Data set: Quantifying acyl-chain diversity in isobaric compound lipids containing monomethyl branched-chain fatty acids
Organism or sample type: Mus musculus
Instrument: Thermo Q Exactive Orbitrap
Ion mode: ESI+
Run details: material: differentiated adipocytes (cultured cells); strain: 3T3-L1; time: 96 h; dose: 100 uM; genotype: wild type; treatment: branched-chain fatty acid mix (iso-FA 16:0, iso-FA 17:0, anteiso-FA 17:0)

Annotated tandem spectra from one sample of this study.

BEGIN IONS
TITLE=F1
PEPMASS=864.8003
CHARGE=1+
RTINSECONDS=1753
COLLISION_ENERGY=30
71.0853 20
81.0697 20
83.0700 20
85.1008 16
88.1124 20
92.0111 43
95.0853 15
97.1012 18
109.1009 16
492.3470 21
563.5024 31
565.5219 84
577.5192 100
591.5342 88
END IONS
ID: Composition C54H106NO6+; not identified further. Class: Glycerolipids. Confidence 1.00.
Fragment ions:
71.0853: C5H11+
81.0697: C6H9+
85.1008: C6H13+
95.0853: C7H11+
97.1012: C7H13+
109.1009: C8H13+
563.5024: C36H67O4+
577.5192: C37H69O4+
591.5342: C38H71O4+

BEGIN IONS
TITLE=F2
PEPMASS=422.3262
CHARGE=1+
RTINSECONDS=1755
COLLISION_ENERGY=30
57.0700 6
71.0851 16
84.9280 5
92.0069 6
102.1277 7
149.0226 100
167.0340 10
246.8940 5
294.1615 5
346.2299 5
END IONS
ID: Ion C25H44NO4+, likely [M+NH4]+ of C25H40O4; structure open. Class: Benzene and substituted derivatives. Confidence 0.92.
Fragment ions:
57.0700: C4H9+
71.0851: C5H11+
149.0226: C8H5O3+
167.0340: C8H7O4+

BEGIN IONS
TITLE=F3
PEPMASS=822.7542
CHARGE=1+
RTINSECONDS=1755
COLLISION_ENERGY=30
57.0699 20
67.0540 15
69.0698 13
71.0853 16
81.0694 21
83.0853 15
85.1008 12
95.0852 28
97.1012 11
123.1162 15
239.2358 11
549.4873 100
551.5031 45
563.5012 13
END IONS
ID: Level 3: TG 48:1 | C51H96O6 | [M+NH4]+.
Fragment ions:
57.0699: C4H9+
67.0540: C5H7+
69.0698: C5H9+
71.0853: C5H11+
81.0694: C6H9+
83.0853: C6H11+
85.1008: C6H13+
95.0852: C7H11+
97.1012: C7H13+
123.1162: C9H15+
239.2358: C16H31O+
549.4873: C35H65O4+
551.5031: C35H67O4+
563.5012: C36H67O4+

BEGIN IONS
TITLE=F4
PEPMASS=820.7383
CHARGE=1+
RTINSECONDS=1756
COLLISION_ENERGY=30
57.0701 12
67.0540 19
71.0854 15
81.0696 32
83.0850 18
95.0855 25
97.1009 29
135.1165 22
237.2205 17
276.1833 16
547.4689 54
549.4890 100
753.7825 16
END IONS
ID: Level 3: TG 48:2 | C51H94O6 | [M+NH4]+. Only the total of carbons and double bonds is known.
Fragment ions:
57.0701: C4H9+
67.0540: C5H7+
71.0854: C5H11+
81.0696: C6H9+
83.0850: C6H11+
95.0855: C7H11+
97.1009: C7H13+
135.1165: C10H15+
237.2205: C16H29O+
547.4689: C35H63O4+

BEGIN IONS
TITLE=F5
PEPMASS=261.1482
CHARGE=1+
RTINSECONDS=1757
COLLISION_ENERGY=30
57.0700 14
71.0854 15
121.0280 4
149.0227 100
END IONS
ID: Composition C16H21O3+; not identified further. Confidence 1.00.
Fragment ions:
57.0700: C4H9+
71.0854: C5H11+
149.0227: C8H5O3+

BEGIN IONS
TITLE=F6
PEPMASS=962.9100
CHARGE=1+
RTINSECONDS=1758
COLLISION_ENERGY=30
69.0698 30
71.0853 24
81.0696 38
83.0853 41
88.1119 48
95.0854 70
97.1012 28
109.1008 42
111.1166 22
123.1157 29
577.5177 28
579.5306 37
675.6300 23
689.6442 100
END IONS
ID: Composition C61H120NO6+; not identified further. Class: Glycerolipids. Confidence 1.00.
Fragment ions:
69.0698: C5H9+
71.0853: C5H11+
81.0696: C6H9+
83.0853: C6H11+
95.0854: C7H11+
97.1012: C7H13+
109.1008: C8H13+
111.1166: C8H15+
123.1157: C9H15+
577.5177: C37H69O4+
689.6442: C45H85O4+

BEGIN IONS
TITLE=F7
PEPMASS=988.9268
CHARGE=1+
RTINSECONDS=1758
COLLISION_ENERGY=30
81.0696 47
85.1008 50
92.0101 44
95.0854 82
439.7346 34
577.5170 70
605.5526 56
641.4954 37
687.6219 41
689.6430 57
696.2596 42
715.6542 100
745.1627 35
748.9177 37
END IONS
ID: Lipid: TG 60:2 (C63H118O6, [M+NH4]+). Only the total of carbons and double bonds is known.
Fragment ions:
81.0696: C6H9+
85.1008: C6H13+
95.0854: C7H11+
577.5170: C37H69O4+
689.6430: C45H85O4+

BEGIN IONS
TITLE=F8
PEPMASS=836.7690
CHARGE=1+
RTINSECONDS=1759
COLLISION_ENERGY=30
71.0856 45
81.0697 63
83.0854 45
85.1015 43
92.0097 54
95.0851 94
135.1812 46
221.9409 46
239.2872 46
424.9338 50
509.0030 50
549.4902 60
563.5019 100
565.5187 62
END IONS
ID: Ion C52H102NO6+, likely [M+NH4]+ of C52H98O6; structure open. Confidence 1.00.
Fragment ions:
71.0856: C5H11+
81.0697: C6H9+
83.0854: C6H11+
85.1015: C6H13+
95.0851: C7H11+
563.5019: C36H67O4+
565.5187: C36H69O4+

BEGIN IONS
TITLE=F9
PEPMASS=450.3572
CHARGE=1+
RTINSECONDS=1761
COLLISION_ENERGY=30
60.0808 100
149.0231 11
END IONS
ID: Composition C27H48NO4+; not identified further. Confidence 0.97.
Fragment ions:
60.0808: C3H10N+
149.0231: C8H5O3+

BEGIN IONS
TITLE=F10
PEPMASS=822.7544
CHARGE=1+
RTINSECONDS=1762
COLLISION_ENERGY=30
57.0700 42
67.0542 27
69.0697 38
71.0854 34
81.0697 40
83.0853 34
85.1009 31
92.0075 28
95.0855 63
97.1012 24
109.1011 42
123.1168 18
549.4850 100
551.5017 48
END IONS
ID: Lipid: TG 48:1 (C51H96O6, [M+NH4]+).
Fragment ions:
57.0700: C4H9+
67.0542: C5H7+
69.0697: C5H9+
71.0854: C5H11+
81.0697: C6H9+
83.0853: C6H11+
85.1009: C6H13+
95.0855: C7H11+
97.1012: C7H13+
109.1011: C8H13+
123.1168: C9H15+
549.4850: C35H65O4+
551.5017: C35H67O4+

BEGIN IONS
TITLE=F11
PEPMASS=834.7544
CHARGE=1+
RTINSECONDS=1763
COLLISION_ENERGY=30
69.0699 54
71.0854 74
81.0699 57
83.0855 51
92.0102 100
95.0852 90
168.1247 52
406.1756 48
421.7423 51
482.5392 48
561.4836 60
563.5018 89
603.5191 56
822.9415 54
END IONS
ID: Composition C52H100NO6+; not identified further. Confidence 0.91.
Fragment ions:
69.0699: C5H9+
71.0854: C5H11+
81.0699: C6H9+
83.0855: C6H11+
95.0852: C7H11+
563.5018: C36H67O4+
603.5191: C38H69NO4+•

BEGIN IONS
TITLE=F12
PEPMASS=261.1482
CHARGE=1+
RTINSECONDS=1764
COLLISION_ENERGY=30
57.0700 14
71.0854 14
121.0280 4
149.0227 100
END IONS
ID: Composition C16H21O3+; not identified further. Confidence 1.00.
Fragment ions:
57.0700: C4H9+
71.0854: C5H11+
149.0227: C8H5O3+

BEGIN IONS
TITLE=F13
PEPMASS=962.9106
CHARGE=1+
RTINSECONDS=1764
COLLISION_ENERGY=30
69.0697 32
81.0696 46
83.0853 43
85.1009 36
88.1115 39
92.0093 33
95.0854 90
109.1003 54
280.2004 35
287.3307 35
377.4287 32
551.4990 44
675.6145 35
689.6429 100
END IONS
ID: Composition C61H120NO6+; not identified further. Class: Glycerolipids. Confidence 0.95.
Fragment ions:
69.0697: C5H9+
81.0696: C6H9+
83.0853: C6H11+
85.1009: C6H13+
95.0854: C7H11+
109.1003: C8H13+
675.6145: C43H81NO4+•
689.6429: C45H85O4+

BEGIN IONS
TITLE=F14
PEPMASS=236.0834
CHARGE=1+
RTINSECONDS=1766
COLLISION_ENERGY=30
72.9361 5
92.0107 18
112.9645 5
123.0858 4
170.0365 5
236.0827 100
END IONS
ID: Unassigned.

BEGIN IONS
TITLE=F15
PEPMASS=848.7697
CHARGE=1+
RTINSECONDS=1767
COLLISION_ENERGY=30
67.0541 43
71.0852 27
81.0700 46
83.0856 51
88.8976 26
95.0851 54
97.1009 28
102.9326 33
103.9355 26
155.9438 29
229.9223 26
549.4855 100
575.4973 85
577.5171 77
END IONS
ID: Ion C53H102NO6+, likely [M+NH4]+ of C53H98O6; structure open. Confidence 1.00.
Fragment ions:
67.0541: C5H7+
71.0852: C5H11+
81.0700: C6H9+
83.0856: C6H11+
95.0851: C7H11+
97.1009: C7H13+
549.4855: C35H65O4+
577.5171: C37H69O4+

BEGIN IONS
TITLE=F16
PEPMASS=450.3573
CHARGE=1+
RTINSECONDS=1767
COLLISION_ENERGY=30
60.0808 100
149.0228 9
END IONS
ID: Composition C27H48NO4+; not identified further. Confidence 0.97.
Fragment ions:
60.0808: C3H10N+
149.0228: C8H5O3+

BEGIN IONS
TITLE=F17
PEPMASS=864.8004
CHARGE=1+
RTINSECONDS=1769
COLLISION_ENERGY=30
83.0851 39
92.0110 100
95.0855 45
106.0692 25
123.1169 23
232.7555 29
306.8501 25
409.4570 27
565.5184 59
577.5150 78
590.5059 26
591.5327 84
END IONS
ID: Level 3: TG 51:1 | C54H102O6 | [M+NH4]+.
Fragment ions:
83.0851: C6H11+
95.0855: C7H11+
123.1169: C9H15+
565.5184: C36H69O4+
591.5327: C38H71O4+

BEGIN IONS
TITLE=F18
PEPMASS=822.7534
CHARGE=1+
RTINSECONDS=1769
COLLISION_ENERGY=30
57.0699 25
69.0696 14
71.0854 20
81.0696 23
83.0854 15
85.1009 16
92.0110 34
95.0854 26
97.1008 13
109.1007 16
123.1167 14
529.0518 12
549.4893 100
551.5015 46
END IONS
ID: [M+NH4]+ of TG 48:1, C51H96O6 (rule-based lipid annotation).
Fragment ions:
57.0699: C4H9+
69.0696: C5H9+
71.0854: C5H11+
81.0696: C6H9+
83.0854: C6H11+
85.1009: C6H13+
95.0854: C7H11+
97.1008: C7H13+
109.1007: C8H13+
123.1167: C9H15+
551.5015: C35H67O4+

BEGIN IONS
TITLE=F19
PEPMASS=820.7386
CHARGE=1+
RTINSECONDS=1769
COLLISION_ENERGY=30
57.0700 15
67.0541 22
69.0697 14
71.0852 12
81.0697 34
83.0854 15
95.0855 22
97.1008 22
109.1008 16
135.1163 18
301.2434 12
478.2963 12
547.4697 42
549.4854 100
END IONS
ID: triacylglycerol; TG 48:2; C51H94O6; [M+NH4]+.
Fragment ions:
57.0700: C4H9+
67.0541: C5H7+
69.0697: C5H9+
71.0852: C5H11+
81.0697: C6H9+
83.0854: C6H11+
95.0855: C7H11+
97.1008: C7H13+
109.1008: C8H13+
135.1163: C10H15+
547.4697: C35H63O4+
549.4854: C35H65O4+

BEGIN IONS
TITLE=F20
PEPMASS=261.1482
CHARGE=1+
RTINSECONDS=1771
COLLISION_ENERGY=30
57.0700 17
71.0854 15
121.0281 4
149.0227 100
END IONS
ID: Composition C16H21O3+; not identified further. Confidence 1.00.
Fragment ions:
57.0700: C4H9+
71.0854: C5H11+
149.0227: C8H5O3+

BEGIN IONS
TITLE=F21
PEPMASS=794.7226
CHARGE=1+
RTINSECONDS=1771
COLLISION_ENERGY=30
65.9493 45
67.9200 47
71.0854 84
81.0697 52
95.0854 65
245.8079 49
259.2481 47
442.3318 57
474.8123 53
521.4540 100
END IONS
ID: Ion C49H96NO6+, likely [M+NH4]+ of C49H92O6; structure open. Class: Glycerolipids. Confidence 0.90.
Fragment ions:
71.0854: C5H11+
81.0697: C6H9+
95.0854: C7H11+
521.4540: C33H61O4+

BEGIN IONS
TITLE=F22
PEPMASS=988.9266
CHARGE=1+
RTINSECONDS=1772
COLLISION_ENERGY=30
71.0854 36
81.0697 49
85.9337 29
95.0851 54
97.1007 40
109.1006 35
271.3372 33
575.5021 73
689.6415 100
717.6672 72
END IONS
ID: Best ion formula, uncertain: C63H122NO6+.
Fragment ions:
71.0854: C5H11+
81.0697: C6H9+
95.0851: C7H11+
97.1007: C7H13+
109.1006: C8H13+
575.5021: C37H67O4+
689.6415: C45H85O4+

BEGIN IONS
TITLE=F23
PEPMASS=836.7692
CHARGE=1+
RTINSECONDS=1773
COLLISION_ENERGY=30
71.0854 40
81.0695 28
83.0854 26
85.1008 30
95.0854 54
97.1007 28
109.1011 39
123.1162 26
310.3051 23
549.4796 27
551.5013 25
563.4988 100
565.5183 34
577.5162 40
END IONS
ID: [M+NH4]+ of TG 49:1, C52H98O6 (rule-based lipid annotation). Sum composition; the individual chains are not resolved.
Fragment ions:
71.0854: C5H11+
81.0695: C6H9+
83.0854: C6H11+
85.1008: C6H13+
95.0854: C7H11+
97.1007: C7H13+
109.1011: C8H13+
123.1162: C9H15+
551.5013: C35H67O4+
565.5183: C36H69O4+
577.5162: C37H69O4+

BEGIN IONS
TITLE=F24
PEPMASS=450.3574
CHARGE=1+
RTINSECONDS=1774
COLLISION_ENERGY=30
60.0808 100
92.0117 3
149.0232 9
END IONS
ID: Composition C27H48NO4+; not identified further. Confidence 0.97.
Fragment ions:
60.0808: C3H10N+
149.0232: C8H5O3+

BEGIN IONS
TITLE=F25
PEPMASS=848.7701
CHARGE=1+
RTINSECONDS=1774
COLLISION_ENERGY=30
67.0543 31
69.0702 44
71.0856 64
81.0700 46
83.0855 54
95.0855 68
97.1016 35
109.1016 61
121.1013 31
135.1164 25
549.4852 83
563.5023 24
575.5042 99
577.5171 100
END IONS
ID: Level 3: TG 50:2 | C53H98O6 | [M+NH4]+.
Fragment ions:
67.0543: C5H7+
69.0702: C5H9+
71.0856: C5H11+
81.0700: C6H9+
83.0855: C6H11+
95.0855: C7H11+
97.1016: C7H13+
109.1016: C8H13+
121.1013: C9H13+
135.1164: C10H15+
549.4852: C35H65O4+
563.5023: C36H67O4+
577.5171: C37H69O4+

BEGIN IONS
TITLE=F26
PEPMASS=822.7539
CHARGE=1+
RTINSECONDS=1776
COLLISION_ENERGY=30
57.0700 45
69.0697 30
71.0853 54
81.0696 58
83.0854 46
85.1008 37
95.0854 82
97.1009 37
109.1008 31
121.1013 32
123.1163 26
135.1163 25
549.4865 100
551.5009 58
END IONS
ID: Lipid: TG 48:1 (C51H96O6, [M+NH4]+).
Fragment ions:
57.0700: C4H9+
69.0697: C5H9+
71.0853: C5H11+
81.0696: C6H9+
83.0854: C6H11+
85.1008: C6H13+
95.0854: C7H11+
97.1009: C7H13+
109.1008: C8H13+
121.1013: C9H13+
123.1163: C9H15+
135.1163: C10H15+
549.4865: C35H65O4+
551.5009: C35H67O4+

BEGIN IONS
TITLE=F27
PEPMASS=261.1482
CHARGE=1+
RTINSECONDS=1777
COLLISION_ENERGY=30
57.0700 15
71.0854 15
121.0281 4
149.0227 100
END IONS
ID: Composition C16H21O3+; not identified further. Confidence 1.00.
Fragment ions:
57.0700: C4H9+
71.0854: C5H11+
121.0281: C7H5O2+
149.0227: C8H5O3+

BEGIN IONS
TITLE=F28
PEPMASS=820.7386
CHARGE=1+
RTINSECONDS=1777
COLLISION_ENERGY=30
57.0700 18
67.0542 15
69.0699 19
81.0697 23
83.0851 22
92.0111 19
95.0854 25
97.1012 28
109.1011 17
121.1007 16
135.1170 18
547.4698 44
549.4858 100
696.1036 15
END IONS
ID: Lipid: TG 48:2 (C51H94O6, [M+NH4]+). Only the total of carbons and double bonds is known.
Fragment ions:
57.0700: C4H9+
67.0542: C5H7+
69.0699: C5H9+
81.0697: C6H9+
83.0851: C6H11+
95.0854: C7H11+
97.1012: C7H13+
109.1011: C8H13+
121.1007: C9H13+
135.1170: C10H15+
547.4698: C35H63O4+
549.4858: C35H65O4+

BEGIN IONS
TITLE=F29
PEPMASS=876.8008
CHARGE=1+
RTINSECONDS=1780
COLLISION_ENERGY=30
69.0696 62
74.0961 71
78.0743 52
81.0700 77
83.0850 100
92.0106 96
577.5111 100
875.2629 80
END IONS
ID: Composition C55H106NO6+; not identified further. Class: Glycerolipids. Confidence 0.90.
Fragment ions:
69.0696: C5H9+
81.0700: C6H9+
83.0850: C6H11+

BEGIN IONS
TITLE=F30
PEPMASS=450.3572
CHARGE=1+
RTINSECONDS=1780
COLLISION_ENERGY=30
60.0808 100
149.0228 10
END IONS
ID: Best ion formula, uncertain: C27H48NO4+. Confidence 0.56.
Fragment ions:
60.0808: C3H10N+
149.0228: C8H5O3+

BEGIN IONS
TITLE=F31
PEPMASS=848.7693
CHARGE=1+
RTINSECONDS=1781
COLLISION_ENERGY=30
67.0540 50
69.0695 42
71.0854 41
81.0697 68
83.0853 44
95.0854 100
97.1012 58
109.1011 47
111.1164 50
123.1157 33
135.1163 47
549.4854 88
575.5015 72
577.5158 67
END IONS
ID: triacylglycerol; TG 50:2; C53H98O6; [M+NH4]+.
Fragment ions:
67.0540: C5H7+
69.0695: C5H9+
71.0854: C5H11+
81.0697: C6H9+
83.0853: C6H11+
95.0854: C7H11+
97.1012: C7H13+
109.1011: C8H13+
111.1164: C8H15+
123.1157: C9H15+
135.1163: C10H15+
549.4854: C35H65O4+
575.5015: C37H67O4+
577.5158: C37H69O4+

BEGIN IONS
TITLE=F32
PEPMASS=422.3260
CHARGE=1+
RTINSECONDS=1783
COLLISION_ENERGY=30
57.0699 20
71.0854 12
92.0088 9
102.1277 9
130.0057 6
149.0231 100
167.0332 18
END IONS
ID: Ion C25H44NO4+, likely [M+NH4]+ of C25H40O4; structure open. Class: Benzene and substituted derivatives. Confidence 0.93.
Fragment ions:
57.0699: C4H9+
71.0854: C5H11+
149.0231: C8H5O3+
167.0332: C8H7O4+

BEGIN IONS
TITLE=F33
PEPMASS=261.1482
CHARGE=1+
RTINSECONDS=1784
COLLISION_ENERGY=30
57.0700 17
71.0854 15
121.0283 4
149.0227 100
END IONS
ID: Composition C16H21O3+; not identified further. Confidence 1.00.
Fragment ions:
57.0700: C4H9+
71.0854: C5H11+
149.0227: C8H5O3+
